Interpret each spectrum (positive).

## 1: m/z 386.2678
125.096; 3 / 162.055; 1 / 172.076; 1 / 173.084; 1 / 244.170; 14 <C16H22NO+>
245.173; 2 / 270.149; 2 / 284.165; 11 <C18H22NO2+> / 285.168; 2 / 324.269; 2
326.248; 3 / 340.264; 43 <C23H34NO+ (CH2O2 lost)> / 341.267; 11 / 342.271; 1 / 368.259; 100 <C24H34NO2+ (H2O lost)>
368.670; 1 / 369.262; 29 / 370.266; 4 / 386.269; 70 <C24H36NO3+ (precursor)>
Call: Ion C24H36NO3+, likely [M+H]+ of C24H35NO3; structure open. Confidence 0.90. Retention 27.3 min.

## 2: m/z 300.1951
93.070; 17 <C7H9+> / 107.086; 19 <C8H11+> / 121.101; 23 <C9H13+> / 163.149; 21 <C12H19+> / 186.092; 12 <C12H12NO+>
196.076; 10 / 198.091; 17 <C13H12NO+> / 210.092; 11 / 211.099; 12 <C14H13NO+•> / 212.107; 18 <C14H14NO+ (C5H12O lost)>
224.108; 18 / 226.123; 25 <C15H16NO+ (C4H10O lost)> / 228.102; 12 <C14H14NO2+ (C5H12 lost)> / 238.123; 10 <C16H16NO+ (C3H10O lost)> / 240.139; 100 <C16H18NO+ (C3H8O lost)>
241.143; 17 / 254.154; 32 <C17H20NO+ (C2H6O lost)> / 256.134; 15 <C16H18NO2+ (C3H8 lost)> / 270.149; 16 <C17H20NO2+ (C2H6 lost)> / 282.186; 74 <C19H24NO+ (H2O lost)>
283.189; 17 / 300.196; 56 <C19H26NO2+ (precursor)>
Call: Ion C19H26NO2+, likely [M+H]+ of C19H25NO2; structure open. Confidence 0.94. Retention 27.4 min.

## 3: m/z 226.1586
88.076; 1 / 92.050; 1 <C6H6N+> / 93.057; 1 / 134.097; 19 <C9H12N+ (C7H8 lost)> / 135.100; 2
148.113; 1 <C10H14N+ (C6H6 lost)> / 149.120; 2 <C10H15N+•> / 170.097; 7 <C12H12N+ (C4H8 lost)> / 171.100; 1 / 207.056; 1
210.128; 1 <C15H16N+ (CH4 lost)> / 211.136; 1 / 226.160; 100 <C16H20N+ (precursor)>
Call: Ion formula C16H20N+; adduct and structure open. Confidence 1.00. Retention 26.4 min.

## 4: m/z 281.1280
181.077; 4 <C12H9N2+> / 193.077; 6 <C13H9N2+ (C4H8O2 lost)> / 197.071; 31 <C12H9N2O+ (C5H8O lost)> / 198.075; 4 / 209.071; 45 <C13H9N2O+ (C4H8O lost)>
210.075; 5 / 221.072; 43 <C14H9N2O+ (C3H8O lost)> / 222.079; 55 <C14H10N2O+•> / 223.083; 6 / 225.066; 9 <C13H9N2O2+ (C4H8 lost)>
236.095; 4 / 238.074; 30 <C14H10N2O2+•> / 239.080; 8 / 245.108; 8 <C17H13N2+ (2 H2O lost)> / 247.087; 6 <C16H11N2O+ (CH6O lost)>
248.095; 42 <C16H12N2O+•> / 249.098; 7 / 251.119; 33 <C16H15N2O+ (CH2O lost)> / 252.122; 4 / 263.118; 100 <C17H15N2O+ (H2O lost)>
264.122; 20 / 281.129; 35 <C17H17N2O2+ (precursor)>
Call: Ion C17H17N2O2+, likely [M+H]+ of C17H16N2O2; structure open. Confidence 0.98. Retention 26.7 min.

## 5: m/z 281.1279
181.077; 4 / 193.077; 6 <C13H9N2+ (C4H8O2 lost)> / 197.072; 32 <C12H9N2O+ (C5H8O lost)> / 198.075; 5 / 209.072; 39 <C13H9N2O+ (C4H8O lost)>
210.075; 4 / 221.072; 43 <C14H9N2O+ (C3H8O lost)> / 222.079; 53 <C14H10N2O+•> / 223.083; 6 / 225.066; 9 <C13H9N2O2+ (C4H8 lost)>
235.124; 4 / 236.095; 4 / 238.074; 30 <C14H10N2O2+•> / 239.080; 8 / 245.108; 8 <C17H13N2+ (2 H2O lost)>
247.087; 5 <C16H11N2O+ (CH6O lost)> / 248.095; 43 <C16H12N2O+•> / 249.098; 8 / 251.119; 29 <C16H15N2O+ (CH2O lost)> / 263.119; 100 <C17H15N2O+ (H2O lost)>
264.122; 21 / 281.129; 36 <C17H17N2O2+ (precursor)>
Call: Ion C17H17N2O2+, likely [M+H]+ of C17H16N2O2; structure open. Confidence 0.98. Retention 26.7 min.

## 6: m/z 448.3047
85.101; 2 / 113.097; 2 / 120.045; 8 <C7H6NO+> / 138.055; 3 / 153.128; 2
230.154; 4 <C15H20NO+> / 232.134; 2 / 242.154; 3 / 247.243; 2 / 251.238; 2
265.253; 2 / 352.264; 4 <C24H34NO+ (C2H8O4 lost)> / 366.281; 4 <C25H36NO+ (CH6O4 lost)> / 370.275; 4 / 384.290; 3
394.275; 13 <C26H36NO2+ (3 H2O lost)> / 395.278; 4 / 412.285; 100 <C26H38NO3+ (2 H2O lost)> / 413.289; 30 / 414.292; 5
430.296; 6 <C26H40NO4+ (H2O lost)> / 431.300; 2
Call: Ion formula C26H42NO5+; adduct and structure open. Confidence 0.98. Retention 26.9 min.

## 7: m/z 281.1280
193.077; 5 <C13H9N2+ (C4H8O2 lost)> / 197.072; 33 <C12H9N2O+ (C5H8O lost)> / 198.075; 5 / 209.071; 48 <C13H9N2O+ (C4H8O lost)> / 210.075; 5
221.071; 44 <C14H9N2O+ (C3H8O lost)> / 222.079; 65 <C14H10N2O+•> / 223.083; 8 / 225.067; 9 <C13H9N2O2+ (C4H8 lost)> / 235.123; 5 <C16H15N2+ (CH2O2 lost)>
236.095; 5 / 238.074; 31 <C14H10N2O2+•> / 239.080; 8 / 245.108; 8 <C17H13N2+ (2 H2O lost)> / 247.087; 5 <C16H11N2O+ (CH6O lost)>
248.095; 45 <C16H12N2O+•> / 249.098; 8 / 251.119; 35 <C16H15N2O+ (CH2O lost)> / 252.122; 5 / 263.119; 100 <C17H15N2O+ (H2O lost)>
264.122; 21 / 281.129; 37 <C17H17N2O2+ (precursor)>
Call: Ion C17H17N2O2+, likely [M+H]+ of C17H16N2O2; structure open. Confidence 0.98. Retention 26.6 min.

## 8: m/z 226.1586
92.050; 1 <C6H6N+> / 93.057; 1 / 134.097; 20 <C9H12N+ (C7H8 lost)> / 135.100; 2 / 148.112; 1 <C10H14N+ (C6H6 lost)>
149.120; 3 <C10H15N+•> / 170.097; 7 <C12H12N+ (C4H8 lost)> / 171.100; 1 / 210.128; 1 <C15H16N+ (CH4 lost)> / 211.136; 2
226.160; 100 <C16H20N+ (precursor)>
Call: Ion formula C16H20N+; adduct and structure open. Confidence 1.00. Retention 26.4 min.

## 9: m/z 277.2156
69.070; 1 / 123.081; 2 / 137.060; 40 <C8H9O2+> / 138.064; 3 / 151.076; 8 <C9H11O2+>
193.123; 3 / 221.154; 100 <C14H21O2+ (C4H8 lost)> / 222.158; 17 / 223.160; 1 / 235.170; 1
Call: Ion C18H29O2+, likely [M+H]+ of C18H28O2; structure open. Confidence 0.93. Retention 27.0 min.
Candidates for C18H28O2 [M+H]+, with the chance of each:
- CCCCCCc1cc(O)c(CC=C(C)C)c(OC)c1 (in silico), p=0.10
- 7-hexyl-2,2,4-trimethyl-3,4-dihydrochromen-6-ol, CCCCCCc1cc2c(cc1O)C(C)CC(C)(C)O2, p=0.07
- something else, p=0.83

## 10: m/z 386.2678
125.096; 3 / 162.055; 1 / 172.076; 1 / 173.084; 2 / 198.092; 1
244.170; 15 <C16H22NO+> / 245.173; 2 / 270.149; 2 / 284.165; 11 <C18H22NO2+> / 285.168; 2
324.269; 2 / 326.248; 3 / 340.264; 47 <C23H34NO+ (CH2O2 lost)> / 341.267; 11 / 342.271; 1
344.259; 1 / 368.259; 100 <C24H34NO2+ (H2O lost)> / 368.669; 1 / 369.262; 30 / 370.265; 4
386.269; 71 <C24H36NO3+ (precursor)>
Call: Ion C24H36NO3+, likely [M+H]+ of C24H35NO3; structure open. Confidence 0.90. Retention 27.4 min.

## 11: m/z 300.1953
93.070; 16 <C7H9+> / 107.085; 20 <C8H11+> / 121.101; 21 <C9H13+> / 163.148; 18 <C12H19+> / 186.092; 13 <C12H12NO+>
198.092; 20 <C13H12NO+> / 210.092; 14 / 211.099; 13 <C14H13NO+•> / 212.107; 19 <C14H14NO+ (C5H12O lost)> / 224.107; 19
226.123; 26 <C15H16NO+ (C4H10O lost)> / 228.102; 15 <C14H14NO2+ (C5H12 lost)> / 239.130; 11 <C16H17NO+•> / 240.139; 100 <C16H18NO+ (C3H8O lost)> / 241.142; 20
242.118; 11 <C15H16NO2+ (C4H10 lost)> / 254.154; 33 <C17H20NO+ (C2H6O lost)> / 256.134; 16 <C16H18NO2+ (C3H8 lost)> / 270.150; 17 <C17H20NO2+ (C2H6 lost)> / 282.186; 82 <C19H24NO+ (H2O lost)>
283.189; 19 / 300.196; 65 <C19H26NO2+ (precursor)>
Call: Ion C19H26NO2+, likely [M+H]+ of C19H25NO2; structure open. Confidence 0.94. Retention 27.3 min.

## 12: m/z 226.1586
92.050; 1 <C6H6N+> / 93.058; 1 / 134.097; 16 <C9H12N+ (C7H8 lost)> / 135.100; 2 / 148.112; 1 <C10H14N+ (C6H6 lost)>
149.120; 2 <C10H15N+•> / 170.097; 5 <C12H12N+ (C4H8 lost)> / 171.100; 1 / 207.056; 1 / 210.128; 1 <C15H16N+ (CH4 lost)>
211.136; 1 / 226.160; 100 <C16H20N+ (precursor)>
Call: Ion formula C16H20N+; adduct and structure open. Confidence 1.00. Retention 26.4 min.

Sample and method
Organism: Pseudomonas aurantiaca
Mass spectrometer: maXis
Preparation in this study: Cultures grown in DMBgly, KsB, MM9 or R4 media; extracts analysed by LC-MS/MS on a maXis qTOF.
Strain: PB-St2
Study: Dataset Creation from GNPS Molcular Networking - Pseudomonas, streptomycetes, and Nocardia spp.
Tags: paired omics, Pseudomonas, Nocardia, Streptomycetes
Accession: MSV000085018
